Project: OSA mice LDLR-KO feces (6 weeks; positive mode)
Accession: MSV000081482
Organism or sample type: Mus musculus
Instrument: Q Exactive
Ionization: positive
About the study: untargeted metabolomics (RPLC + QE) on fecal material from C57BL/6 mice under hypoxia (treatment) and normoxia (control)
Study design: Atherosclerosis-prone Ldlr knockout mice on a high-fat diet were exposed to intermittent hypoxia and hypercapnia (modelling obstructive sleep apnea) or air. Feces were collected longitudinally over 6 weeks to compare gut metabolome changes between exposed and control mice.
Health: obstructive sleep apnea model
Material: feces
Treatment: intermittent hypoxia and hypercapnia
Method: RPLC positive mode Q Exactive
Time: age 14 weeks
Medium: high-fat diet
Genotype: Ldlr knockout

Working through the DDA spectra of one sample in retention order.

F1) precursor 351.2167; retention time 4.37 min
[95.0854 133 "C7H11+"; 107.0855 160 "C8H11+"; 125.0962 162 "C8H13O+"; 135.1170 273 "C10H15+"; 149.1326 251 "C11H17+"; 159.1169 140 "C12H15+"; 167.1067 127 "C10H15O2+"; 173.1326 161 "C13H17+"; 223.1361 146; 229.1950 185 "C17H25+"; 241.1948 126 "C18H25+"; 259.2051 148 "C18H27O+ (loss of C2H4O4)"; 287.1999 476 "C19H27O2+ (loss of CH2O2 + H2O)"; 288.2034 131; 305.2102 999 "C19H29O3+ (loss of CH2O2)"; 306.2135 259; 333.2055 283 "C20H29O4+ (loss of H2O)"; 335.2377 122]
ID: Likely formula C20H30O5 ([M+H]+, ion C20H31O5+).

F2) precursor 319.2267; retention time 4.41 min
[109.1012 249 "C8H13+"; 123.1169 187 "C9H15+"; 133.1014 176 "C10H13+"; 141.1276 234 "C9H17O+"; 147.1169 267 "C11H15+"; 165.0910 999 "C10H13O2+"; 173.1326 153 "C13H17+"; 187.1483 870 "C14H19+"; 188.1517 164; 193.1227 215 "C12H17O2+"; 203.1069 262 "C13H15O2+"; 213.1640 183 "C16H21+"; 231.1379 143 "C15H19O2+ (loss of C5H12O)"; 255.2144 299; 273.2253 247; 283.1685 199; 301.1837 268; 301.2202 285]
ID: Ion formula C20H31O3+; adduct and structure open.

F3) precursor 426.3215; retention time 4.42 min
[81.0700 46 "C6H9+"; 95.0855 41 "C7H11+"; 107.0855 55 "C8H11+"; 133.1014 43 "C10H13+"; 145.1013 51 "C11H13+"; 147.1170 58 "C11H15+"; 159.1167 80 "C12H15+"; 161.1324 52 "C12H17+"; 199.1484 45 "C15H19+"; 213.1639 80 "C16H21+"; 245.1532 61; 301.1536 56; 319.2418 51; 337.2520 83 "C24H33O+ (loss of H11NO4)"; 355.2631 999 "C24H35O2+ (loss of H9NO3)"; 356.2664 342; 373.2736 501 "C24H37O3+ (loss of 2 H2O + NH3)"; 374.2771 154]
ID: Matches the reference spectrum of cholic acid. Formula C24H40O5, ion [M+NH4]+, structure CC(CCC(=O)O)C1CCC2C3C(O)CC4CC(O)CCC4(C)C3CC(O)C12C.

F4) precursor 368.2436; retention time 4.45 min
[81.0700 278 "C6H9+"; 93.0697 167 "C7H9+"; 95.0855 271 "C7H11+"; 107.0867 231 "C8H11+"; 109.1024 153 "C8H13+"; 121.1015 178 "C9H13+"; 133.1013 148 "C10H13+"; 135.1171 221 "C10H15+"; 145.1013 150 "C11H13+"; 147.1167 221 "C11H15+"; 149.1328 144 "C11H17+"; 167.1066 257 "C10H15O2+"; 223.1365 146; 287.2001 285 "C19H27O2+ (loss of CH7NO3)"; 300.1953 143 "C19H26NO2+ (loss of CH8O3)"; 305.2100 999 "C19H29O3+ (loss of CH5NO2)"; 306.2142 262; 335.1863 165]
ID: Likely formula C20H30O5 ([M+NH4]+, ion C20H34NO5+).

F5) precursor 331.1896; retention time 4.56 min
[95.0855 196 "C7H11+"; 107.0856 153 "C8H11+"; 109.1013 356 "C8H13+"; 121.1015 143 "C9H13+"; 133.1012 145 "C10H13+"; 147.1170 204 "C11H15+"; 157.1012 162 "C12H13+"; 163.0756 172 "C10H11O2+"; 163.1118 182 "C11H15O+"; 239.1794 207 "C18H23+ (loss of C2H4O4)"; 241.1951 165 "C18H25+ (loss of C2H2O4)"; 267.1740 273 "C19H23O+ (loss of CH2O2 + H2O)"; 269.1894 288 "C19H25O+ (loss of CH2O3)"; 285.1843 487 "C19H25O2+ (loss of CH2O2)"; 287.2001 240 "C19H27O2+ (loss of CO2)"; 313.1792 182 "C20H25O3+ (loss of H2O)"; 315.1946 139; 331.1899 999 "C20H27O4+ (precursor)"]
ID: Ion formula C20H27O4+; adduct and structure open.

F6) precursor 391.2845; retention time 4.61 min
[107.0855 192 "C8H11+"; 121.1012 187 "C9H13+"; 133.1013 173 "C10H13+"; 145.1013 198 "C11H13+"; 147.1169 334 "C11H15+"; 159.1168 271 "C12H15+"; 161.1324 344 "C12H17+"; 199.1484 173 "C15H19+"; 201.1641 169 "C15H21+"; 215.1794 291 "C16H23+"; 309.2567 469 "C23H33+ (loss of CH6O4)"; 327.2677 560 "C23H35O+ (loss of CH2O2 + H2O)"; 328.2710 177; 337.2520 359 "C24H33O+ (loss of 3 H2O)"; 355.2630 999 "C24H35O2+ (loss of 2 H2O)"; 356.2649 315; 373.2736 584 "C24H37O3+ (loss of H2O)"; 374.2769 205]
ID: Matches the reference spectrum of 12-Ketolithocholic acid. Formula C24H38O4, ion [M+H]+, structure CC(CCC(=O)O)C1CCC2C3CCC4CC(O)CCC4(C)C3CC(=O)C12C.

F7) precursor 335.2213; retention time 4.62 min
[81.0700 397 "C6H9+"; 93.0700 307 "C7H9+"; 95.0856 596 "C7H11+"; 99.0805 280 "C6H11O+"; 107.0856 362 "C8H11+"; 109.1013 426 "C8H13+"; 119.0857 285 "C9H11+"; 121.1012 404 "C9H13+"; 133.1013 379 "C10H13+"; 135.1170 286 "C10H15+"; 145.1013 406 "C11H13+"; 147.1171 513 "C11H15+"; 163.1117 344 "C11H15O+"; 253.1950 547 "C19H25+ (loss of CH6O4)"; 271.2051 999 "C19H27O+ (loss of CH2O2 + H2O)"; 289.2155 939 "C19H29O2+ (loss of CH2O2)"; 299.2045 368; 317.2102 405 "C20H29O3+ (loss of H2O)"]
ID: Ion formula C20H31O4+; adduct and structure open.

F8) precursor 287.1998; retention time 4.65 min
[93.0699 122 "C7H9+"; 95.0855 187 "C7H11+"; 107.0855 137 "C8H11+"; 109.1013 175 "C8H13+"; 119.0856 125 "C9H11+"; 121.1014 155 "C9H13+"; 133.1014 196 "C10H13+"; 135.1170 197 "C10H15+"; 145.1014 123 "C11H13+"; 147.1171 184 "C11H15+"; 149.1326 371 "C11H17+"; 159.1168 208 "C12H15+"; 171.1169 110 "C13H15+"; 185.1329 176 "C14H17+"; 241.1950 999 "C18H25+ (loss of CH2O2)"; 242.1983 241; 269.1896 222 "C19H25O+ (loss of H2O)"; 287.2000 470 "C19H27O2+ (precursor)"]
ID: Ion formula C19H27O2+; adduct and structure open.

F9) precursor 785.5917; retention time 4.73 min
[81.0699 59 "C6H9+"; 95.0855 52 "C7H11+"; 109.1012 49 "C8H13+"; 121.1012 60 "C9H13+"; 135.1169 88 "C10H15+"; 147.1169 80 "C11H15+"; 149.1325 64 "C11H17+"; 161.1324 66 "C12H17+"; 175.1481 68 "C13H19+"; 195.1381 51 "C12H19O2+"; 201.1640 63 "C15H21+"; 215.1794 68 "C16H23+"; 243.2103 66 "C18H27+"; 261.1843 68 "C17H25O2+"; 321.2570 50 "C24H33+"; 339.2680 120 "C24H35O+"; 357.2786 999 "C24H37O2+"; 358.2819 292]
ID: Ion formula C48H81O8+; adduct and structure open.
Chance of each structure for C24H40O4 [2M+H]+: Deoxycholic acid, CC(CCC(=O)O)C1CCC2C3CCC4CC(O)CCC4(C)C3CC(O)C12C 0.30 | ChenoDeoxyCholic acid, CC(CCC(=O)O)C1CCC2C3C(O)CC4CC(O)CCC4(C)C3CCC12C 0.13 | Hyodeoxycholic acid, CC(CCC(=O)O)C1CCC2C3CC(O)C4CC(O)CCC4(C)C3CCC12C 0.05 | CC(CCC(=O)O)C1CCC2C3CCC4CC(O)CCC4(C)C3C(O)CC12C 0.04 | 1beta,3alpha-Dihydroxy-5beta-cholan-24-oic Acid, CC(CCC(=O)O)C1CCC2C3CCC4CC(O)CC(O)C4(C)C3CCC12C 0.03 | none of these 0.45

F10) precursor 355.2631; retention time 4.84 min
[81.0699 263 "C6H9+"; 95.0854 260 "C7H11+"; 107.0855 242 "C8H11+"; 109.1012 229 "C8H13+"; 121.1012 205 "C9H13+"; 133.1013 187 "C10H13+"; 135.1169 289 "C10H15+"; 145.1012 776 "C11H13+"; 147.1169 290 "C11H15+"; 149.1325 399 "C11H17+"; 159.1167 208 "C12H15+"; 161.1323 296 "C12H17+"; 199.1483 164 "C15H19+"; 215.1794 200 "C16H23+"; 309.2566 990 "C23H33+ (loss of CH2O2)"; 310.2599 315; 337.2518 174 "C24H33O+ (loss of H2O)"; 355.2629 999 "C24H35O2+ (precursor)"]
ID: Ion formula C24H35O2+; adduct and structure open. Possibly formed in the source.

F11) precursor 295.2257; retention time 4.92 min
[67.0545 881 "C5H7+"; 71.0858 909 "C5H11+"; 81.0700 999 "C6H9+"; 83.0856 476 "C6H11+"; 93.0699 613 "C7H9+"; 95.0855 990 "C7H11+"; 97.1012 623 "C7H13+"; 99.0805 728 "C6H11O+"; 107.0855 588 "C8H11+"; 109.1013 681 "C8H13+"; 121.1013 480 "C9H13+"; 125.0963 568 "C8H13O+"; 133.0650 724 "C9H9O+"; 135.1170 455 "C10H15+"; 151.1119 460 "C10H15O+"; 250.1801 456; 277.2155 973 "C18H29O2+ (loss of H2O)"; 279.2314 553]
ID: Ion formula C18H31O3+; adduct and structure open.

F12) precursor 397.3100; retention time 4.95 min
[81.0700 942 "C6H9+"; 93.0699 389 "C7H9+"; 95.0855 759 "C7H11+"; 105.0700 409 "C8H9+"; 107.0856 550 "C8H11+"; 109.1013 605 "C8H13+"; 119.0857 462 "C9H11+"; 121.1013 445 "C9H13+"; 133.1014 544 "C10H13+"; 135.1171 490 "C10H15+"; 145.1014 633 "C11H13+"; 147.1170 609 "C11H15+"; 159.1168 772 "C12H15+"; 161.1325 530 "C12H17+"; 175.1482 371 "C13H19+"; 201.1641 354 "C15H21+"; 357.2785 878 "C24H37O2+ (loss of C3H4)"; 397.3101 999 "C27H41O2+ (precursor)"]
ID: Ion formula C27H41O2+; adduct and structure open.
Chance of each structure: 3beta,7alpha-Dihydroxy-5-cholestenoate, CC(CCCC(C)C1CCC2C3C(O)C=C4CC(O)CCC4(C)C3CCC12C)C(=O)O as [M+H-2H2O]+ 0.22 | CC(CCCC(C)C1CCC2C3C=CC4=CC(O)CCC4(C)C3CCC12C)C(=O)O as [M+H-H2O]+ 0.04 | 3beta,4beta-dihydroxycholest-5-en-26-oate, CC(CCCC(C)C1CCC2C3CC=C4C(O)C(O)CCC4(C)C3CCC12C)C(=O)O as [M+H-2H2O]+ 0.04 | none of these 0.70
